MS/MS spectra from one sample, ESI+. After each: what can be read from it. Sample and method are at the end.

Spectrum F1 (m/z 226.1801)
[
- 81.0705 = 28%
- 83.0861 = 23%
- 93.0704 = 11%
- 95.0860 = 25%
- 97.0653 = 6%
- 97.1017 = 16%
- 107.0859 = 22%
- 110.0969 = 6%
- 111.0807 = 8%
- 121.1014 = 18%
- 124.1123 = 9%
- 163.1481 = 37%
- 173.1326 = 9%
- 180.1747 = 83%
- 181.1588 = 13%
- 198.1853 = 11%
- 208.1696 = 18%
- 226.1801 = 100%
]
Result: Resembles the [M+H-H2O]+ spectrum of Brassylic acid (O=C(O)CCCCCCCCCCCC(=O)O, m/z 227.1642); the precursor differs by +HN -O. Ion formula C13H24NO2+. Reads as O replaced by NH (such as acid to amide). The scaffold is a hypothesis. It comes off at 7.4 min.
Fragment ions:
  m/z 81.0705 C6H9+ (loss of C7H15NO2)
  m/z 83.0861 C6H11+ (loss of C7H13NO2)
  m/z 93.0704 C7H9+ (loss of C6H15NO2)
  m/z 95.0860 C7H11+ (loss of C6H13NO2)
  m/z 97.0653 C6H9O+ (loss of C7H15NO)
  m/z 97.1017 C7H13+ (loss of C6H11NO2)
  m/z 107.0859 C8H11+ (loss of C5H13NO2)
  m/z 110.0969 C7H12N+ (loss of C6H12O2)
  m/z 111.0807 C7H11O+ (loss of C6H13NO)
  m/z 124.1123 C8H14N+ (loss of C5H10O2)
  m/z 163.1481 C12H19+ (loss of CH5NO2)
  m/z 173.1326 C13H17+ (loss of 2 H2O + NH3)
  m/z 180.1747 C12H22N+ (loss of CH2O2)
  m/z 181.1588 C12H21O+ (loss of CH3NO)
  m/z 208.1696 C13H22NO+ (loss of H2O)
  m/z 226.1801 precursor

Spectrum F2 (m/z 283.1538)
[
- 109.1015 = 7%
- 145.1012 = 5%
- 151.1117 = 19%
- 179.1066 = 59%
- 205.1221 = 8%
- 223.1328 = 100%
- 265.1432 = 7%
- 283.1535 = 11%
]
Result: Ion C15H23O5+, likely [M+H]+ of C15H22O5; structure open. It comes off at 7.5 min.
Fragment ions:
  m/z 109.1015 C8H13+ (loss of C7H10O5)
  m/z 151.1117 C10H15O+ (loss of C5H8O4)
  m/z 179.1066 C11H15O2+ (loss of C4H8O3)
  m/z 205.1221 C13H17O2+ (loss of C2H6O3)
  m/z 223.1328 C13H19O3+ (loss of C2H4O2)
  m/z 265.1432 C15H21O4+ (loss of H2O)
  m/z 283.1535 precursor

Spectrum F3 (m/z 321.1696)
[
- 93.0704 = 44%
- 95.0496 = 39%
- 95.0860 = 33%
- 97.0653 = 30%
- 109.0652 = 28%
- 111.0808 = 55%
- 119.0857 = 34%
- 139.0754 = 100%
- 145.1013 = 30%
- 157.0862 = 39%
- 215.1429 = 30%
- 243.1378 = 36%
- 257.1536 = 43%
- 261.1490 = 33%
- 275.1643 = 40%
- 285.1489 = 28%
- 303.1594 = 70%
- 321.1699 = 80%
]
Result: The ion is C18H25O5+. It comes off at 7.4 min.
Fragment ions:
  m/z 93.0704 C7H9+
  m/z 95.0496 C6H7O+
  m/z 95.0860 C7H11+
  m/z 97.0653 C6H9O+
  m/z 109.0652 C7H9O+
  m/z 111.0808 C7H11O+
  m/z 119.0857 C9H11+
  m/z 139.0754 C8H11O2+ (loss of C10H14O3)
  m/z 215.1429 C15H19O+ (loss of C3H6O4)
  m/z 243.1378 C16H19O2+ (loss of C2H6O3)
  m/z 257.1536 C17H21O2+ (loss of CH2O2 + H2O)
  m/z 261.1490 C16H21O3+ (loss of C2H4O2)
  m/z 275.1643 C17H23O3+ (loss of CH2O2)
  m/z 285.1489 C18H21O3+ (loss of 2 H2O)
  m/z 303.1594 C18H23O4+ (loss of H2O)
  m/z 321.1699 precursor

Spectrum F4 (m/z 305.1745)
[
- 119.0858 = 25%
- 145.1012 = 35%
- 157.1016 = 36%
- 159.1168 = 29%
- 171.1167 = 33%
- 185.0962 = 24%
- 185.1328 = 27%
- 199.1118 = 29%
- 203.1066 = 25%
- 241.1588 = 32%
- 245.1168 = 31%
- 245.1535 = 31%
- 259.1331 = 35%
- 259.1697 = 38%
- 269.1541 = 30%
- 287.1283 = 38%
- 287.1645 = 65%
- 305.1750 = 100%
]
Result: The ion is C18H25O4+. It comes off at 7.2 min.
Fragment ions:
  m/z 119.0858 C9H11+ (loss of C9H14O4)
  m/z 171.1167 C13H15+ (loss of C5H10O4)
  m/z 185.0962 C13H13O+ (loss of C5H12O3)
  m/z 185.1328 C14H17+ (loss of C4H8O4)
  m/z 199.1118 C14H15O+ (loss of C4H10O3)
  m/z 203.1066 C13H15O2+ (loss of C5H10O2)
  m/z 241.1588 C17H21O+ (loss of CH2O2 + H2O)
  m/z 245.1535 C16H21O2+ (loss of C2H4O2)
  m/z 259.1331 C16H19O3+ (loss of C2H6O)
  m/z 259.1697 C17H23O2+ (loss of CH2O2)
  m/z 269.1541 C18H21O2+ (loss of 2 H2O)
  m/z 287.1645 C18H23O3+ (loss of H2O)
  m/z 305.1750 precursor

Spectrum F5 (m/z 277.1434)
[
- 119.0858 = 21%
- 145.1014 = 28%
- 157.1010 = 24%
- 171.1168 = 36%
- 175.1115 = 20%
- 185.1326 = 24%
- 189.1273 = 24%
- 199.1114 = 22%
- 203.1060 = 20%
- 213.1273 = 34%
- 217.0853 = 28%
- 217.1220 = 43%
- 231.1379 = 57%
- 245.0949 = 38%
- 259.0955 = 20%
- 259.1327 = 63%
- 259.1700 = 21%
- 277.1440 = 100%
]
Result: The ion is C16H21O4+. It comes off at 7.4 min.
Fragment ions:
  m/z 119.0858 C9H11+ (loss of C7H10O4)
  m/z 171.1168 C13H15+ (loss of C3H6O4)
  m/z 175.1115 C12H15O+ (loss of C4H6O3)
  m/z 185.1326 C14H17+ (loss of C2H4O4)
  m/z 189.1273 C13H17O+ (loss of C3H4O3)
  m/z 199.1114 C14H15O+ (loss of C2H6O3)
  m/z 213.1273 C15H17O+ (loss of CH2O2 + H2O)
  m/z 217.1220 C14H17O2+ (loss of C2H4O2)
  m/z 231.1379 C15H19O2+ (loss of CH2O2)
  m/z 259.1327 C16H19O3+ (loss of H2O)
  m/z 277.1440 precursor

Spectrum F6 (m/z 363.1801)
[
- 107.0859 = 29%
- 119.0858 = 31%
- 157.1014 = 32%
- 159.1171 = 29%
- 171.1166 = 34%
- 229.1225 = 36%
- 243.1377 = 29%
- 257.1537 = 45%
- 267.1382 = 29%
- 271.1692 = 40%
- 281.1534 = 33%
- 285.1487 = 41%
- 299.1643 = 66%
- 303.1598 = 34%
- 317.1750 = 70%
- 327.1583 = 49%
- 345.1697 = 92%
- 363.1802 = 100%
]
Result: The ion is C20H27O6+. It comes off at 7.3 min.
Fragment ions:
  m/z 107.0859 C8H11+
  m/z 119.0858 C9H11+
  m/z 171.1166 C13H15+ (loss of C7H12O6)
  m/z 229.1225 C15H17O2+ (loss of C5H10O4)
  m/z 243.1377 C16H19O2+ (loss of C4H8O4)
  m/z 257.1537 C17H21O2+ (loss of C3H6O4)
  m/z 267.1382 C18H19O2+ (loss of C2H8O4)
  m/z 271.1692 C18H23O2+ (loss of C2H4O4)
  m/z 281.1534 C19H21O2+ (loss of CH6O4)
  m/z 285.1487 C18H21O3+ (loss of C2H6O3)
  m/z 299.1643 C19H23O3+ (loss of CH2O2 + H2O)
  m/z 303.1598 C18H23O4+ (loss of C2H4O2)
  m/z 317.1750 C19H25O4+ (loss of CH2O2)
  m/z 345.1697 C20H25O5+ (loss of H2O)
  m/z 363.1802 precursor

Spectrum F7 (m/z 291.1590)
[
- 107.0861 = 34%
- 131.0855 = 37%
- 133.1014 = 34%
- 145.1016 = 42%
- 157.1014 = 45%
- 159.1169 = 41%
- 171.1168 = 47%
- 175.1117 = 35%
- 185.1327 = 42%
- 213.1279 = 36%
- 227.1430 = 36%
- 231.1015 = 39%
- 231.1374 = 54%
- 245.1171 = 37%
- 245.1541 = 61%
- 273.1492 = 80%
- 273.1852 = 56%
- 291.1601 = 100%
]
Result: The ion is C17H23O4+. It comes off at 7.5 min.
Fragment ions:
  m/z 107.0861 C8H11+ (loss of C9H12O4)
  m/z 131.0855 C10H11+ (loss of C7H12O4)
  m/z 171.1168 C13H15+ (loss of C4H8O4)
  m/z 175.1117 C12H15O+ (loss of C5H8O3)
  m/z 185.1327 C14H17+ (loss of C3H6O4)
  m/z 213.1279 C15H17O+ (loss of C2H6O3)
  m/z 227.1430 C16H19O+ (loss of CH2O2 + H2O)
  m/z 231.1015 C14H15O3+ (loss of C3H8O)
  m/z 245.1171 C15H17O3+ (loss of C2H6O)
  m/z 245.1541 C16H21O2+ (loss of CH2O2)
  m/z 273.1492 C17H21O3+ (loss of H2O)
  m/z 291.1601 precursor

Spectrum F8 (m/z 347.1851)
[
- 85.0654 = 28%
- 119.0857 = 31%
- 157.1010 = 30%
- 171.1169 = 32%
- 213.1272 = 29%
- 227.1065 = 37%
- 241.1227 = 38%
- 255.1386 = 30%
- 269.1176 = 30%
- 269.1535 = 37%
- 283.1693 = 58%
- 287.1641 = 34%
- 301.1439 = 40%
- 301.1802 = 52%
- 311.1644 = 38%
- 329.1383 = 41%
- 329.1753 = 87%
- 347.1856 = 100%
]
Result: The ion is C20H27O5+. It comes off at 7.5 min.
Fragment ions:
  m/z 85.0654 C5H9O+
  m/z 119.0857 C9H11+
  m/z 171.1169 C13H15+ (loss of C7H12O5)
  m/z 213.1272 C15H17O+ (loss of C5H10O4)
  m/z 227.1065 C15H15O2+ (loss of C5H12O3)
  m/z 241.1227 C16H17O2+ (loss of C4H10O3)
  m/z 255.1386 C17H19O2+ (loss of C3H8O3)
  m/z 269.1176 C17H17O3+ (loss of C3H10O2)
  m/z 269.1535 C18H21O2+ (loss of C2H6O3)
  m/z 283.1693 C19H23O2+ (loss of CH2O2 + H2O)
  m/z 287.1641 C18H23O3+ (loss of C2H4O2)
  m/z 301.1439 C18H21O4+ (loss of C2H6O)
  m/z 301.1802 C19H25O3+ (loss of CH2O2)
  m/z 311.1644 C20H23O3+ (loss of 2 H2O)
  m/z 329.1753 C20H25O4+ (loss of H2O)
  m/z 347.1856 precursor

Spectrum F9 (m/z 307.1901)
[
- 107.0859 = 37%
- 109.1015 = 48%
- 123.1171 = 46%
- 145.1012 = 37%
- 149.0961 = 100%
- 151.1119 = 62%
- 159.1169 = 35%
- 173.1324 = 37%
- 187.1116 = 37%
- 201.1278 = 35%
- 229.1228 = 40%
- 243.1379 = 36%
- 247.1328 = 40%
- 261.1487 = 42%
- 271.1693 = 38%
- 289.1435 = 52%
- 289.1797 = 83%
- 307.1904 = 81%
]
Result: The ion is C18H27O4+. It comes off at 7.5 min.
Fragment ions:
  m/z 107.0859 C8H11+
  m/z 109.1015 C8H13+ (loss of C10H14O4)
  m/z 123.1171 C9H15+ (loss of C9H12O4)
  m/z 149.0961 C10H13O+ (loss of C8H14O3)
  m/z 151.1119 C10H15O+ (loss of C8H12O3)
  m/z 173.1324 C13H17+ (loss of C5H10O4)
  m/z 187.1116 C13H15O+ (loss of C5H12O3)
  m/z 201.1278 C14H17O+ (loss of C4H10O3)
  m/z 229.1228 C15H17O2+ (loss of C3H10O2)
  m/z 243.1379 C16H19O2+ (loss of C2H8O2)
  m/z 247.1328 C15H19O3+ (loss of C3H8O)
  m/z 261.1487 C16H21O3+ (loss of C2H6O)
  m/z 271.1693 C18H23O2+ (loss of 2 H2O)
  m/z 289.1797 C18H25O3+ (loss of H2O)
  m/z 307.1904 precursor

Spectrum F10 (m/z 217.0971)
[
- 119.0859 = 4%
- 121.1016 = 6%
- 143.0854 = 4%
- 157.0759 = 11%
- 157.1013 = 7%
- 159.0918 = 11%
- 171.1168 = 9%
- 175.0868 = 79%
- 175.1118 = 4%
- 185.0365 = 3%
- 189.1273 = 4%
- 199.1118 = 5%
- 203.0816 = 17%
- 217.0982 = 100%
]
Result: Ion C12H13N2O2+, likely [M+H]+ of C12H12N2O2; structure open. Likely class: Diazanaphthalenes. It comes off at 7.5 min.
Fragment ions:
  m/z 119.0859 C9H11+ (loss of C3H2N2O2)
  m/z 143.0854 C11H11+ (loss of CH2N2O2)
  m/z 157.0759 C10H9N2+ (loss of C2H4O2)
  m/z 159.0918 C10H11N2+ (loss of C2H2O2)
  m/z 175.0868 C10H11N2O+ (loss of C2H2O)
  m/z 203.0816 C11H11N2O2+ (loss of CH2)
  m/z 217.0982 precursor

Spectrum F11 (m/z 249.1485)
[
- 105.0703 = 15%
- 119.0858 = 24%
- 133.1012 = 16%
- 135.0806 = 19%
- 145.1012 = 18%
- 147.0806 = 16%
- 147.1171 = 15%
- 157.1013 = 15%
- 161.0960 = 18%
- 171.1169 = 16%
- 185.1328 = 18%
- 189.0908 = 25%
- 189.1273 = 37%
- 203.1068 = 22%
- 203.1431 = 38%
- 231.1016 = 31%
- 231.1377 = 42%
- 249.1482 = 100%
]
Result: Ion C15H21O3+, likely [M+H]+ of C15H20O3; structure open. Likely class: Prenol lipids. It comes off at 7.3 min.
Fragment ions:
  m/z 105.0703 C8H9+ (loss of C7H12O3)
  m/z 119.0858 C9H11+ (loss of C6H10O3)
  m/z 135.0806 C9H11O+ (loss of C6H10O2)
  m/z 147.0806 C10H11O+ (loss of C5H10O2)
  m/z 147.1171 C11H15+ (loss of C4H6O3)
  m/z 171.1169 C13H15+ (loss of C2H6O3)
  m/z 185.1328 C14H17+ (loss of CH2O2 + H2O)
  m/z 189.0908 C12H13O2+ (loss of C3H8O)
  m/z 189.1273 C13H17O+ (loss of C2H4O2)
  m/z 203.1068 C13H15O2+ (loss of C2H6O)
  m/z 203.1431 C14H19O+ (loss of CH2O2)
  m/z 231.1377 C15H19O2+ (loss of H2O)
  m/z 249.1482 precursor

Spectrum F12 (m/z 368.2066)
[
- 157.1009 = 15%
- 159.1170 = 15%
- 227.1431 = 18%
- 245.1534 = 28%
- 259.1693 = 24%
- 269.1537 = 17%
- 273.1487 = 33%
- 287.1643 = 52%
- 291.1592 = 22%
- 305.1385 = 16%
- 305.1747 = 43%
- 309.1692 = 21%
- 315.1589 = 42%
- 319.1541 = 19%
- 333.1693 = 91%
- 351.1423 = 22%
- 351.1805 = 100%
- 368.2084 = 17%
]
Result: Ion C19H30NO6+, likely [M+NH4]+ of C19H26O6; structure open. It comes off at 7.5 min.
Fragment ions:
  m/z 227.1431 C16H19O+ (loss of C3H11NO5)
  m/z 245.1534 C16H21O2+ (loss of C3H9NO4)
  m/z 259.1693 C17H23O2+ (loss of C2H7NO4)
  m/z 269.1537 C18H21O2+ (loss of CH9NO4)
  m/z 273.1487 C17H21O3+ (loss of C2H9NO3)
  m/z 287.1643 C18H23O3+ (loss of CH7NO3)
  m/z 291.1592 C17H23O4+ (loss of C2H7NO2)
  m/z 305.1385 C17H21O5+ (loss of C2H9NO)
  m/z 305.1747 C18H25O4+ (loss of CH5NO2)
  m/z 315.1589 C19H23O4+ (loss of 2 H2O + NH3)
  m/z 319.1541 C18H23O5+ (loss of CH7NO)
  m/z 351.1805 C19H27O6+ (loss of NH3)
  m/z 368.2084 precursor

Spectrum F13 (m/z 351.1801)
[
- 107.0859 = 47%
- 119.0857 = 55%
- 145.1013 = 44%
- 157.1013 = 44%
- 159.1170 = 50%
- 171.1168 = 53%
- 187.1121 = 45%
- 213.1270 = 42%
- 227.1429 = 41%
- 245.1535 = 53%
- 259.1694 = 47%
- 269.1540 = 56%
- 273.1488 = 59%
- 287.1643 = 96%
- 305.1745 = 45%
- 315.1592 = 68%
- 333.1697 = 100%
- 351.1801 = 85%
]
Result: Ion C19H27O6+, likely [M+H]+ of C19H26O6; structure open. It comes off at 7.2 min.
Fragment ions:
  m/z 107.0859 C8H11+
  m/z 119.0857 C9H11+
  m/z 171.1168 C13H15+ (loss of C6H12O6)
  m/z 187.1121 C13H15O+ (loss of C6H12O5)
  m/z 213.1270 C15H17O+ (loss of C4H10O5)
  m/z 227.1429 C16H19O+ (loss of C3H8O5)
  m/z 245.1535 C16H21O2+ (loss of C3H6O4)
  m/z 259.1694 C17H23O2+ (loss of C2H4O4)
  m/z 269.1540 C18H21O2+ (loss of CH6O4)
  m/z 273.1488 C17H21O3+ (loss of C2H6O3)
  m/z 287.1643 C18H23O3+ (loss of CH2O2 + H2O)
  m/z 305.1745 C18H25O4+ (loss of CH2O2)
  m/z 315.1592 C19H23O4+ (loss of 2 H2O)
  m/z 333.1697 C19H25O5+ (loss of H2O)
  m/z 351.1801 precursor

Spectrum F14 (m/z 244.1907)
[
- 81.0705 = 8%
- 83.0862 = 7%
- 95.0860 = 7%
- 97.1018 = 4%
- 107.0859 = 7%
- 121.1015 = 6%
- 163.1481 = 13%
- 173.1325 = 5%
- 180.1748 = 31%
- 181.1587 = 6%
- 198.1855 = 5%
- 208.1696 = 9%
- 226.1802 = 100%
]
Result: Ion C13H26NO3+, likely [M+H]+ of C13H25NO3; structure open. Likely class: Fatty Acyls. It comes off at 7.4 min.
Fragment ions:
  m/z 81.0705 C6H9+ (loss of C7H17NO3)
  m/z 83.0862 C6H11+ (loss of C7H15NO3)
  m/z 95.0860 C7H11+ (loss of C6H15NO3)
  m/z 97.1018 C7H13+ (loss of C6H13NO3)
  m/z 107.0859 C8H11+ (loss of C5H15NO3)
  m/z 163.1481 C12H19+ (loss of CH7NO3)
  m/z 173.1325 C13H17+ (loss of H9NO3)
  m/z 180.1748 C12H22N+ (loss of CH2O2 + H2O)
  m/z 181.1587 C12H21O+ (loss of CH5NO2)
  m/z 198.1855 C12H24NO+ (loss of CH2O2)
  m/z 208.1696 C13H22NO+ (loss of 2 H2O)
  m/z 226.1802 C13H24NO2+ (loss of H2O)
Chance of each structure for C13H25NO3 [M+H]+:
  13-amino-13-oxotridecanoic acid, NC(=O)CCCCCCCCCCCC(=O)O (in silico), p=0.21
  other, p=0.79

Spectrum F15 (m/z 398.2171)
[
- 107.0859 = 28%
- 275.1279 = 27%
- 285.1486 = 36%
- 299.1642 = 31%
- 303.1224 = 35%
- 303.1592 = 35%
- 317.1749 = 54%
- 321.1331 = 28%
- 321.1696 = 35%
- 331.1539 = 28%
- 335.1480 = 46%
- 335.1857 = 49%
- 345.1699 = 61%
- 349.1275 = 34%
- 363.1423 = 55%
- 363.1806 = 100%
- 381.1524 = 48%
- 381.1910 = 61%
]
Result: Ion C20H32NO7+, likely [M+NH4]+ of C20H28O7; structure open. It comes off at 7.3 min.
Fragment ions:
  m/z 107.0859 C8H11+
  m/z 285.1486 C18H21O3+ (loss of C2H11NO4)
  m/z 299.1642 C19H23O3+ (loss of CH9NO4)
  m/z 303.1592 C18H23O4+ (loss of C2H9NO3)
  m/z 317.1749 C19H25O4+ (loss of CH7NO3)
  m/z 321.1331 C17H21O6+ (loss of C3H11NO)
  m/z 321.1696 C18H25O5+ (loss of C2H7NO2)
  m/z 331.1539 C19H23O5+ (loss of CH9NO2)
  m/z 335.1857 C19H27O5+ (loss of CH5NO2)
  m/z 345.1699 C20H25O5+ (loss of 2 H2O + NH3)
  m/z 363.1806 C20H27O6+ (loss of H2O + NH3)
  m/z 381.1910 C20H29O7+ (loss of NH3)

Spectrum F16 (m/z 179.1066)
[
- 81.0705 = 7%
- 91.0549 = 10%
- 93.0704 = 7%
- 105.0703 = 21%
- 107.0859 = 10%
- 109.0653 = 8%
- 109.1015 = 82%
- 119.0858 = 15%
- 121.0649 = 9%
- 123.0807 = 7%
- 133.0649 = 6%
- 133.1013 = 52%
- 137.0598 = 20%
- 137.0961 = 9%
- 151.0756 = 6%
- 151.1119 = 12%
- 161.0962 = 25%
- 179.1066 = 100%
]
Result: The ion is C11H15O2+. It comes off at 7.4 min.
Fragment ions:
  m/z 81.0705 C6H9+ (loss of C5H6O2)
  m/z 91.0549 C7H7+ (loss of C4H8O2)
  m/z 93.0704 C7H9+ (loss of C4H6O2)
  m/z 105.0703 C8H9+ (loss of C3H6O2)
  m/z 107.0859 C8H11+ (loss of C3H4O2)
  m/z 109.0653 C7H9O+ (loss of C4H6O)
  m/z 109.1015 C8H13+ (loss of C3H2O2)
  m/z 119.0858 C9H11+ (loss of C2H4O2)
  m/z 121.0649 C8H9O+ (loss of C3H6O)
  m/z 123.0807 C8H11O+ (loss of C3H4O)
  m/z 133.0649 C9H9O+ (loss of C2H6O)
  m/z 137.0598 C8H9O2+ (loss of C3H6)
  m/z 137.0961 C9H13O+ (loss of C2H2O)
  m/z 151.0756 C9H11O2+ (loss of C2H4)
  m/z 151.1119 C10H15O+ (loss of CO)
  m/z 179.1066 precursor

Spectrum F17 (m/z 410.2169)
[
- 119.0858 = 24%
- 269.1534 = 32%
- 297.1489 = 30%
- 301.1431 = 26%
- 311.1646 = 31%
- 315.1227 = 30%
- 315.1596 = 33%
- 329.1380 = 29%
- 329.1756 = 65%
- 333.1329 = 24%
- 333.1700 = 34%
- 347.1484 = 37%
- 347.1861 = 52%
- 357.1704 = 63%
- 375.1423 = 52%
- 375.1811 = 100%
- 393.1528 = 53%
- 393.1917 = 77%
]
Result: Ion C21H32NO7+, likely [M+NH4]+ of C21H28O7; structure open. It comes off at 7.2 min.
Fragment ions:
  m/z 119.0858 C9H11+
  m/z 269.1534 C18H21O2+ (loss of C3H11NO5)
  m/z 297.1489 C19H21O3+ (loss of C2H11NO4)
  m/z 311.1646 C20H23O3+ (loss of CH9NO4)
  m/z 315.1227 C18H19O5+ (loss of C3H13NO2)
  m/z 315.1596 C19H23O4+ (loss of C2H9NO3)
  m/z 329.1756 C20H25O4+ (loss of CH7NO3)
  m/z 333.1700 C19H25O5+ (loss of C2H7NO2)
  m/z 347.1861 C20H27O5+ (loss of CH5NO2)
  m/z 357.1704 C21H25O5+ (loss of 2 H2O + NH3)
  m/z 375.1811 C21H27O6+ (loss of H2O + NH3)
  m/z 393.1917 C21H29O7+ (loss of NH3)

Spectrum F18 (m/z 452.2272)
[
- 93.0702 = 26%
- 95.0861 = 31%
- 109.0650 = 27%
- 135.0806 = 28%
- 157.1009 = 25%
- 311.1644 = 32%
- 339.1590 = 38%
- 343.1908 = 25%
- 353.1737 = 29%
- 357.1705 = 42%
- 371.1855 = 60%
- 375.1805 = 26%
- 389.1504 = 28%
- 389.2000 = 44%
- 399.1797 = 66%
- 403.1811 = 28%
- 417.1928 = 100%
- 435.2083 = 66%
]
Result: Ion C23H34NO8+, likely [M+NH4]+ of C23H30O8; structure open. It comes off at 7.2 min.
Fragment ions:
  m/z 93.0702 C7H9+
  m/z 95.0861 C7H11+
  m/z 109.0650 C7H9O+
  m/z 135.0806 C9H11O+
  m/z 311.1644 C20H23O3+ (loss of C3H11NO5)
  m/z 339.1590 C21H23O4+ (loss of C2H11NO4)
  m/z 343.1908 C21H27O4+ (loss of C2H7NO4)
  m/z 357.1705 C21H25O5+ (loss of C2H9NO3)
  m/z 371.1855 C22H27O5+ (loss of CH7NO3)
  m/z 375.1805 C21H27O6+ (loss of C2H7NO2)
  m/z 417.1928 C23H29O7+ (loss of H2O + NH3)

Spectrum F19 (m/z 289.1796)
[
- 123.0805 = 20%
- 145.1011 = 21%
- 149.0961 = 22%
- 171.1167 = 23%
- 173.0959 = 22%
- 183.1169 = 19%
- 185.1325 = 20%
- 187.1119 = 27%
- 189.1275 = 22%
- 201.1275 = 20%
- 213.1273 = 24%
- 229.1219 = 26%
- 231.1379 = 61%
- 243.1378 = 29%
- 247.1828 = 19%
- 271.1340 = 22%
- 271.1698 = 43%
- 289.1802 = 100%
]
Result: The ion is C18H25O3+. It comes off at 7.2 min.
Fragment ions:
  m/z 123.0805 C8H11O+ (loss of C10H14O2)
  m/z 149.0961 C10H13O+ (loss of C8H12O2)
  m/z 171.1167 C13H15+ (loss of C5H10O3)
  m/z 183.1169 C14H15+ (loss of C4H10O3)
  m/z 185.1325 C14H17+ (loss of C4H8O3)
  m/z 187.1119 C13H15O+ (loss of C5H10O2)
  m/z 189.1275 C13H17O+ (loss of C5H8O2)
  m/z 201.1275 C14H17O+ (loss of C4H8O2)
  m/z 213.1273 C15H17O+ (loss of C3H8O2)
  m/z 229.1219 C15H17O2+ (loss of C3H8O)
  m/z 231.1379 C15H19O2+ (loss of C3H6O)
  m/z 243.1378 C16H19O2+ (loss of C2H6O)
  m/z 271.1698 C18H23O2+ (loss of H2O)
  m/z 289.1802 precursor

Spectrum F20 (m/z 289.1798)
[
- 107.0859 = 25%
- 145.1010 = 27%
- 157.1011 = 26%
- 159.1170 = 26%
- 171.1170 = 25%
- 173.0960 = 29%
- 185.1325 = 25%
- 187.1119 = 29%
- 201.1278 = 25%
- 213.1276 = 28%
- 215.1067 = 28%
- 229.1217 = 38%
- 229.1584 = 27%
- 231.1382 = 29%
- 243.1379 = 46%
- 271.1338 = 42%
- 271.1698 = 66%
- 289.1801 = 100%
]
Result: The ion is C18H25O3+. It comes off at 7.5 min.
Fragment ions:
  m/z 107.0859 C8H11+ (loss of C10H14O3)
  m/z 171.1170 C13H15+ (loss of C5H10O3)
  m/z 185.1325 C14H17+ (loss of C4H8O3)
  m/z 187.1119 C13H15O+ (loss of C5H10O2)
  m/z 201.1278 C14H17O+ (loss of C4H8O2)
  m/z 213.1276 C15H17O+ (loss of C3H8O2)
  m/z 215.1067 C14H15O2+ (loss of C4H10O)
  m/z 229.1584 C16H21O+ (loss of C2H4O2)
  m/z 231.1382 C15H19O2+ (loss of C3H6O)
  m/z 243.1379 C16H19O2+ (loss of C2H6O)
  m/z 271.1698 C18H23O2+ (loss of H2O)
  m/z 289.1801 precursor

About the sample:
Source given for the study: environmental samples
Acquired on: Q Exactive
Preparation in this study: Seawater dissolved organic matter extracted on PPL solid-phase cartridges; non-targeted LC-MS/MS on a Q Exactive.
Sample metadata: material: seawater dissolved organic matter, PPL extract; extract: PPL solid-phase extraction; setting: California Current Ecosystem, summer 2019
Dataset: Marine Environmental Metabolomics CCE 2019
